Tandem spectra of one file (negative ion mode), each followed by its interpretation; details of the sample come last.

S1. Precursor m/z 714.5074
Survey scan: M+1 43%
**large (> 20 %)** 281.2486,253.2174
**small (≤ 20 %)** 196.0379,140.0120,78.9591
phosphatidylethanolamine; PE 16:1_18:1; C39H74NO8P; [M-H]-. Chain lengths come from the fragments; sn-positions and double-bond positions are open. Eluted at 1.1 min. Collision energy 77.
Assigned peaks: 281.2486 = C18H33O2-; 253.2174 = C16H29O2-; 140.0120 = C2H7NO4P-; 78.9591 = O3P-

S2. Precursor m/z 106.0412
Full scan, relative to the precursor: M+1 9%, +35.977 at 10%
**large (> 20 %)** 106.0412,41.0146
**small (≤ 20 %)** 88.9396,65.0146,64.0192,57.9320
Likely formula C5H5N3 ([M-H]-, ion C5H4N3-). Confidence 0.90. Eluted at 1.1 min. Collision energy 77.
Possible structures for C5H5N3 [M-H]- (probability): 5-ethynyl-1H-imidazol-2-amine, C#Cc1cnc(N)[nH]1 11%; CC(CC#N)=NC#N (in silico) 4%; other 85%
Assigned peaks: 106.0412 = C5H4N3- (precursor); 65.0146 = C3HN2- (loss of C2H3N); 64.0192 = C4H2N- (loss of CH2N2)

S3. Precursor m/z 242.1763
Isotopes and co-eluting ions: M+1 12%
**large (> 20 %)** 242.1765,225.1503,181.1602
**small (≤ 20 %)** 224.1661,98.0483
Likely formula C13H25NO3 ([M-H]-, ion C13H24NO3-). Class: Fatty Acyls. Confidence 0.99. Eluted at 1.1 min. Collision energy 77.
Possible structures for C13H25NO3 [M-H]- (probability): 13-amino-13-oxotridecanoic acid, NC(=O)CCCCCCCCCCCC(=O)O (in silico) 17%; other 83%
Assigned peaks: 242.1765 = C13H24NO3- (precursor); 225.1503 = C13H21O3- (loss of NH3); 224.1661 = C13H22NO2- (loss of H2O); 181.1602 = C12H21O- (loss of CH3NO2)

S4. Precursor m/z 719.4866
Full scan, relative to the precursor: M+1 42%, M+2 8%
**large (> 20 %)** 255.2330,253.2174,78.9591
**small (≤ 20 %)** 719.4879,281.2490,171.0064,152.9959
[M-H]- of PG 16:0_16:1, C38H73O10P (rule-based lipid annotation). Eluted at 1.1 min. Collision energy 77.
Assigned peaks: 719.4879 = C38H72O10P- (precursor); 281.2490 = C18H33O2-; 255.2330 = C16H31O2-; 253.2174 = C16H29O2-; 152.9959 = C3H6O5P-; 78.9591 = O3P-

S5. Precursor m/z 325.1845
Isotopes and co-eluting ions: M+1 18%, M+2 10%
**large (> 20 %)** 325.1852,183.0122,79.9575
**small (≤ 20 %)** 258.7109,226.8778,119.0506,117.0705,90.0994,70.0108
Likely formula C18H30O3S ([M-H]-, ion C18H29O3S-). Class: Benzene and substituted derivatives. Confidence 0.96. Eluted at 1.1 min. Collision energy 77.
Possible structures for C18H30O3S [M-H]- (probability): 4-dodecan-3-ylbenzenesulfonic acid, CCCCCCCCCC(CC)c1ccc(S(=O)(=O)O)cc1 14%; 2-dodecan-3-ylbenzenesulfonic acid, CCCCCCCCCC(CC)c1ccccc1S(=O)(=O)O 5%; 4-dodecan-2-ylbenzenesulfonic acid, CCCCCCCCCCC(C)c1ccc(S(=O)(=O)O)cc1 5%; other 76%
Assigned peaks: 325.1852 = C18H29O3S- (precursor); 183.0122 = C8H7O3S-; 119.0506 = C8H7O-; 117.0705 = C9H9-

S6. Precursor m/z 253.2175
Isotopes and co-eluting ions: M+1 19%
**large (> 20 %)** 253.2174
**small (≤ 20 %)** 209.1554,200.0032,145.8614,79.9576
Ion formula C16H29O2-; adduct and structure open. Possibly formed in the source. Confidence 1.00. Eluted at 1.1 min. Collision energy 77.
Assigned peaks: 253.2174 = C16H29O2- (precursor); 209.1554 = C13H21O2- (loss of C3H8)

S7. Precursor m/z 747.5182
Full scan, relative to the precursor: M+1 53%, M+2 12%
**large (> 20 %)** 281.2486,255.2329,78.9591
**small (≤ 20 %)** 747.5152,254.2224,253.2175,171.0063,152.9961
phosphatidylglycerol (or its isomer BMP); PG 16:0_18:1; C40H77O10P; [M-H]-. Eluted at 1.1 min. Collision energy 77.
Assigned peaks: 747.5152 = C40H76O10P- (precursor); 281.2486 = C18H33O2-; 255.2329 = C16H31O2-; 253.2175 = C16H29O2-; 152.9961 = C3H6O5P-; 78.9591 = O3P-

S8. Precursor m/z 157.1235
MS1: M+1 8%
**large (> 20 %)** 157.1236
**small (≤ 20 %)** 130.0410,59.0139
Likely formula C9H18O2 ([M-H]-, ion C9H17O2-). Confidence 0.98. Eluted at 1.1 min. Collision energy 77.
Possible structures for C9H18O2 [M-H]- (probability): 3,5,5-trimethyl-hexanoic acid, CC(CC(=O)O)CC(C)(C)C 10%; other 90%
Assigned peaks: 157.1236 = C9H17O2- (precursor); 59.0139 = C2H3O2- (loss of C7H14)

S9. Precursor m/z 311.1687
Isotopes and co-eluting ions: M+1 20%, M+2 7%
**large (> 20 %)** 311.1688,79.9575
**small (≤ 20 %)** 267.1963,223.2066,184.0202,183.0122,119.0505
Likely formula C17H28O3S ([M-H]-, ion C17H27O3S-). Class: Benzene and substituted derivatives. Confidence 0.99. Eluted at 1.1 min. Collision energy 77.
Possible structures for C17H28O3S [M-H]- (probability): 4-undecan-3-ylbenzenesulfonic acid, CCCCCCCCC(CC)c1ccc(S(=O)(=O)O)cc1 8%; 4-undecan-2-ylbenzenesulfonic acid, CCCCCCCCCC(C)c1ccc(S(=O)(=O)O)cc1 8%; other 84%
Assigned peaks: 311.1688 = C17H27O3S- (precursor); 267.1963 = C16H27O3- (loss of CS); 223.2066 = C15H27O- (loss of C2O2S); 184.0202 = C8H8O3S-•; 183.0122 = C8H7O3S-; 119.0505 = C8H7O-

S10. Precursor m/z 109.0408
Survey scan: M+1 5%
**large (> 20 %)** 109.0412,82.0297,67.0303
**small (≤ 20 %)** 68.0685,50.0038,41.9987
Likely formula C5H6N2O ([M-H]-, ion C5H5N2O-). Confidence 0.97. Eluted at 1.1 min. Collision energy 77.
Possible structures for C5H6N2O [M-H]- (probability): N-[(Z)-2-cyanoethenyl]acetamide, CC(=O)NC=CC#N 35%; N-(1-cyanoethenyl)acetamide, C=C(C#N)NC(C)=O 12%; 1-Acetylimidazole, CC(=O)n1ccnc1 4%; other 49%
Assigned peaks: 109.0412 = C5H5N2O- (precursor); 82.0297 = C4H4NO- (loss of HCN); 67.0303 = C3H3N2- (loss of C2H2O); 50.0038 = C3N- (loss of C2H5NO); 41.9987 = CNO- (loss of C4H5N)

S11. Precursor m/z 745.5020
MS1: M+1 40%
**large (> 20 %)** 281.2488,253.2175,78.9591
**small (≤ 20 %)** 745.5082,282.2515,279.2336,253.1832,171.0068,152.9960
PG 16:1_18:1, C40H75O10P, [M-H]-; phosphatidylglycerol (or its isomer BMP) by its class-specific fragments. Eluted at 1.1 min. Collision energy 77.
Assigned peaks: 745.5082 = C40H74O10P- (precursor); 281.2488 = C18H33O2-; 279.2336 = C18H31O2-; 253.2175 = C16H29O2-; 152.9960 = C3H6O5P-; 78.9591 = O3P-

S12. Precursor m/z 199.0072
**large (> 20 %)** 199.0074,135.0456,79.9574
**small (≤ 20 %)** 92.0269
Likely formula C8H8O4S ([M-H]-, ion C8H7O4S-). Confidence 0.93. Eluted at 1.1 min. Collision energy 77.
Possible structures for C8H8O4S [M-H]- (probability): 4-acetylbenzenesulfonic acid, CC(=O)c1ccc(S(=O)(=O)O)cc1 37%; 2-acetylbenzenesulfonic acid, CC(=O)c1ccccc1S(=O)(=O)O 4%; other 59%
Assigned peaks: 199.0074 = C8H7O4S- (precursor); 135.0456 = C8H7O2- (loss of O2S); 92.0269 = C6H4O-•

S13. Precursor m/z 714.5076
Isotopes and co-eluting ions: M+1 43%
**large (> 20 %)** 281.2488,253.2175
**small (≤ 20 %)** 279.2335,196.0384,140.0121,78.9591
Lipid: PE 16:1_18:1 (C39H74NO8P, [M-H]-). Eluted at 1.1 min. Collision energy 77.
Assigned peaks: 281.2488 = C18H33O2-; 253.2175 = C16H29O2-; 140.0121 = C2H7NO4P-; 78.9591 = O3P-

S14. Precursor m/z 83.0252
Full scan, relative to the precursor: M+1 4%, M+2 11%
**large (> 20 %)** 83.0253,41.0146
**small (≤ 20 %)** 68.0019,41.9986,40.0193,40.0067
Likely formula C3H4N2O ([M-H]-, ion C3H3N2O-). Confidence 0.98. Eluted at 1.1 min. Collision energy 77.
Possible structures for C3H4N2O [M-H]- (probability): N-cyanoacetamide, CC(=O)NC#N 25%; other 75%
Assigned peaks: 83.0253 = C3H3N2O- (precursor); 68.0019 = C2N2O-•; 41.9986 = CNO- (loss of C2H3N); 40.0193 = C2H2N- (loss of HNCO)

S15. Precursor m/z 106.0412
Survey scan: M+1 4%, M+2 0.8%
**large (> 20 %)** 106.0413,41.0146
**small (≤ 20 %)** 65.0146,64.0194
Likely formula C5H5N3 ([M-H]-, ion C5H4N3-). Confidence 0.90. Eluted at 1.2 min. Collision energy 77.
Possible structures for C5H5N3 [M-H]- (probability): 5-ethynyl-1H-imidazol-2-amine, C#Cc1cnc(N)[nH]1 11%; CC(CC#N)=NC#N (in silico) 4%; other 85%
Assigned peaks: 106.0413 = C5H4N3- (precursor); 65.0146 = C3HN2- (loss of C2H3N); 64.0194 = C4H2N- (loss of CH2N2)

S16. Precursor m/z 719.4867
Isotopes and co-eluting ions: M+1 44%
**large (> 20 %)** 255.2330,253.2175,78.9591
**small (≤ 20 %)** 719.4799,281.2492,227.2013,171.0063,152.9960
Head-group and chain ions give phosphatidylglycerol (or its isomer BMP): PG 16:0_16:1, C38H73O10P, [M-H]-. Eluted at 1.2 min. Collision energy 77.
Assigned peaks: 719.4799 = C38H72O10P- (precursor); 281.2492 = C18H33O2-; 255.2330 = C16H31O2-; 253.2175 = C16H29O2-; 227.2013 = C14H27O2-; 171.0063 = C3H8O6P-; 152.9960 = C3H6O5P-; 78.9591 = O3P-

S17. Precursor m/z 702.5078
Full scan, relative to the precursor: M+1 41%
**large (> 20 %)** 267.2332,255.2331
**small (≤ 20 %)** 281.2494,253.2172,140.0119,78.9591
PE 16:0_17:1, C38H74NO8P, [M-H]-; phosphatidylethanolamine by its class-specific fragments. Eluted at 1.2 min. Collision energy 77.
Assigned peaks: 267.2332 = C17H31O2-; 255.2331 = C16H31O2-; 253.2172 = C16H29O2-; 140.0119 = C2H7NO4P-; 78.9591 = O3P-

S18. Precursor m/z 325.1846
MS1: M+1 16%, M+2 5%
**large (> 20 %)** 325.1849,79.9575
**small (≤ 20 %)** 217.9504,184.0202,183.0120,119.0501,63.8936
Likely formula C18H30O3S ([M-H]-, ion C18H29O3S-). Class: Benzene and substituted derivatives. Confidence 0.99. Eluted at 1.2 min. Collision energy 77.
Possible structures for C18H30O3S [M-H]- (probability): 4-dodecan-3-ylbenzenesulfonic acid, CCCCCCCCCC(CC)c1ccc(S(=O)(=O)O)cc1 14%; 2-dodecan-3-ylbenzenesulfonic acid, CCCCCCCCCC(CC)c1ccccc1S(=O)(=O)O 5%; 4-dodecan-2-ylbenzenesulfonic acid, CCCCCCCCCCC(C)c1ccc(S(=O)(=O)O)cc1 5%; other 76%
Assigned peaks: 325.1849 = C18H29O3S- (precursor); 183.0120 = C8H7O3S-; 119.0501 = C8H7O-

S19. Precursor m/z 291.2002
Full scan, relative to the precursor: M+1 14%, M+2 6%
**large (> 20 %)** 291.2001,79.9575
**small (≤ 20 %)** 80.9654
Likely formula C15H32O3S ([M-H]-, ion C15H31O3S-). Class: Organic sulfonic acids and derivatives. Confidence 0.97. Eluted at 1.2 min. Collision energy 77.
Possible structures for C15H32O3S [M-H]- (probability): pentadecane-1-sulfonic acid, CCCCCCCCCCCCCCCS(=O)(=O)O 30%; pentadecane-4-sulfonic acid, CCCCCCCCCCCC(CCC)S(=O)(=O)O 3%; other 67%
Assigned peaks: 291.2001 = C15H31O3S- (precursor); 80.9654 = HO3S-

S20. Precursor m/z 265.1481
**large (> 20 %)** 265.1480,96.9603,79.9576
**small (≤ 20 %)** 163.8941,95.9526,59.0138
Dodecyl sulfate, CCCCCCCCCCCCOS(=O)(=O)O or a close isomer (C12H26O4S, [M-H]-). Class: Organic sulfuric acids and derivatives. Confidence 0.90. Eluted at 1.2 min. Collision energy 77.
Possible structures for C12H26O4S [M-H]- (probability): Dodecyl sulfate, CCCCCCCCCCCCOS(=O)(=O)O 90%; other 10%
Assigned peaks: 265.1480 = C12H25O4S- (precursor); 96.9603 = HO4S-; 59.0138 = C2H3O2-

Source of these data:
Source: Escherichia coli
Instrument: Thermo Orbitrap Exploris 240
Time: 0 h
Treatment: untreated growth control
Material: bacterial cell pellet
Strain: clinical isolate
Dataset: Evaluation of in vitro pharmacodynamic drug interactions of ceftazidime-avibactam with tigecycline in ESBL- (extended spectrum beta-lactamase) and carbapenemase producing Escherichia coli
